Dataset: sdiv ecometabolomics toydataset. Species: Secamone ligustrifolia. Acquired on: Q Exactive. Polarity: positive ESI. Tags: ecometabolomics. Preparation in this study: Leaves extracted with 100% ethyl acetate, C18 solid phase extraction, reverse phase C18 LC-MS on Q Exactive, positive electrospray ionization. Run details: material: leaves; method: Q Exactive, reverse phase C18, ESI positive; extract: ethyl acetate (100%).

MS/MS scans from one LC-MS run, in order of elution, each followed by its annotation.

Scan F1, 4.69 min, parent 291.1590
69.0707 14 C5H9+
175.0755 6 C11H11O2+
193.0495 8 C10H9O4+ loss of C7H14
193.0862 10 C11H13O3+ loss of C6H10O
203.0702 8 C12H11O3+ loss of C5H12O
207.1015 7 C12H15O3+ loss of C5H8O
220.0728 6
235.0965 100 C13H15O4+ loss of C4H8
259.1331 10 C16H19O3+ loss of CH4O
291.1590 21 C17H23O4+ precursor
Annotation?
Composition C17H23O4+; not identified further.

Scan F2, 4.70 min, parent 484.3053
91.0549 22 C7H7+
244.1700 49 C16H22NO+
288.1592 22
312.1972 31 C20H26NO2+
326.1751 49 C20H24NO3+
394.2391 21 C25H32NO3+ loss of C4H10O2
398.2333 37 C24H32NO4+ loss of C5H10O
410.2317 25
448.2856 27 C29H38NO3+ loss of 2 H2O
466.2958 100 C29H40NO4+ loss of H2O
Annotation?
Ion formula probably C29H42NO5+.

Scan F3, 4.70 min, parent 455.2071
91.0549 46 C7H7+
105.0704 100 C8H9+
131.0492 22 C9H7O+
179.0704 16 C10H11O3+
221.0811 20 C12H13O4+
273.1124 17 C16H17O4+
335.1268 21
353.1387 52 C21H21O5+
405.1681 17
423.1786 14
What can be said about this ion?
Composition C26H31O7+; not identified further.

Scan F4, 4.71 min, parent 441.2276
69.0709 18 C5H9+
91.0549 29 C7H7+
105.0704 67 C8H9+
169.0498 27 C8H9O4+
181.0498 39 C9H9O4+
235.0964 62
253.1070 60
283.0965 24 C17H15O4+
301.1070 34 C17H17O5+
373.1645 100 C21H25O6+ loss of C5H8
Best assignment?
C26H33O6+; most likely C26H32O6 as [M+H]+. No structure assigned.

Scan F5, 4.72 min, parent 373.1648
91.0550 35 C7H7+
105.0705 85 C8H9+
133.0653 8 C9H9O+
169.0499 20 C8H9O4+
191.0706 19 C11H11O3+
223.0967 20 C12H15O4+
283.0970 15 C17H15O4+ loss of C4H10O2
301.1075 14 C17H17O5+ loss of C4H8O
355.1543 17 C21H23O5+ loss of H2O
373.1651 100 C21H25O6+ precursor
Which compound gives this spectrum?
Composition C21H25O6+; not identified further. Class: Linear 1,3-diarylpropanoids. Co-elutes with F4, which gives this ion as a fragment: possibly formed in the source.

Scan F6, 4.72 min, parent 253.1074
153.0547 8 C8H9O3+
166.0263 7
169.0496 9 C8H9O4+ loss of C5H8O
181.0497 100 C9H9O4+ loss of C4H8O
183.0654 4
193.0497 4
193.0863 7 C11H13O3+ loss of C2H4O2
220.0732 3
235.0968 25 C13H15O4+ loss of H2O
253.1072 40 C13H17O5+ precursor
Which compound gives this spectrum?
Composition C13H17O5+; not identified further.

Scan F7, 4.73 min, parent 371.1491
91.0549 16 C7H7+
105.0704 37 C8H9+
131.0493 12 C9H7O+
195.0290 100 C9H7O5+
213.0395 42 C9H9O6+
249.0759 30 C13H13O5+
267.0865 39 C13H15O6+
299.0915 46 C17H15O5+ loss of C4H8O
310.3099 13
371.1490 88 C21H23O6+ precursor
Annotation?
Composition C21H23O6+; not identified further.

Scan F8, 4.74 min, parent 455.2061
91.0547 46 C7H7+
105.0704 100 C8H9+
131.0493 72 C9H7O+
195.0289 23 C9H7O5+
299.0908 38
369.1339 27 C21H21O6+ loss of C5H10O
387.1436 28
423.1805 23 C25H27O6+ loss of CH4O
437.1954 25
455.2029 30 C26H31O7+ precursor
Identity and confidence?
Composition C26H31O7+; not identified further.

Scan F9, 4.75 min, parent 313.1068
91.0548 89 C7H7+
105.0703 100 C8H9+
133.0648 14 C9H9O+
177.0182 18 C9H5O4+
207.0289 7 C10H7O5+
217.0491 5
263.0701 9
280.0729 7
295.0971 6 C18H15O4+ loss of H2O
313.1069 24 C18H17O5+ precursor
Best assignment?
C18H17O5+; most likely C18H16O5 as [M+H]+. No structure assigned. Class: Linear 1,3-diarylpropanoids.

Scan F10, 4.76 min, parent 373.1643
91.0548 53 C7H7+
105.0702 100 C8H9+
169.0494 17 C8H9O4+
191.0702 16 C11H11O3+
223.0961 20
268.0721 8
283.0963 16
301.1066 10
355.1534 26
373.1642 94 C21H25O6+ precursor
What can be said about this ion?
C21H25O6+; most likely C21H24O6 as [M+H]+. No structure assigned.

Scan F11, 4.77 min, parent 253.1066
153.0548 8 C8H9O3+
166.0262 9
169.0498 8 C8H9O4+ loss of C5H8O
181.0498 100 C9H9O4+ loss of C4H8O
193.0497 3
193.0862 7 C11H13O3+ loss of C2H4O2
205.0493 3
220.0732 4
235.0968 28 C13H15O4+ loss of H2O
253.1073 41 C13H17O5+ precursor
Identity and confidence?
Composition C13H17O5+; not identified further.

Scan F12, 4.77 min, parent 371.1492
91.0549 7 C7H7+
105.0705 8 C8H9+
131.0494 20 C9H7O+
183.0287 7 C8H7O5+
195.0291 90 C9H7O5+
207.0289 7 C10H7O5+
213.0397 24 C9H9O6+
249.0760 60 C13H13O5+
267.0866 71 C13H15O6+
371.1494 100 C21H23O6+ precursor
What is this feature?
Composition C21H23O6+; not identified further.
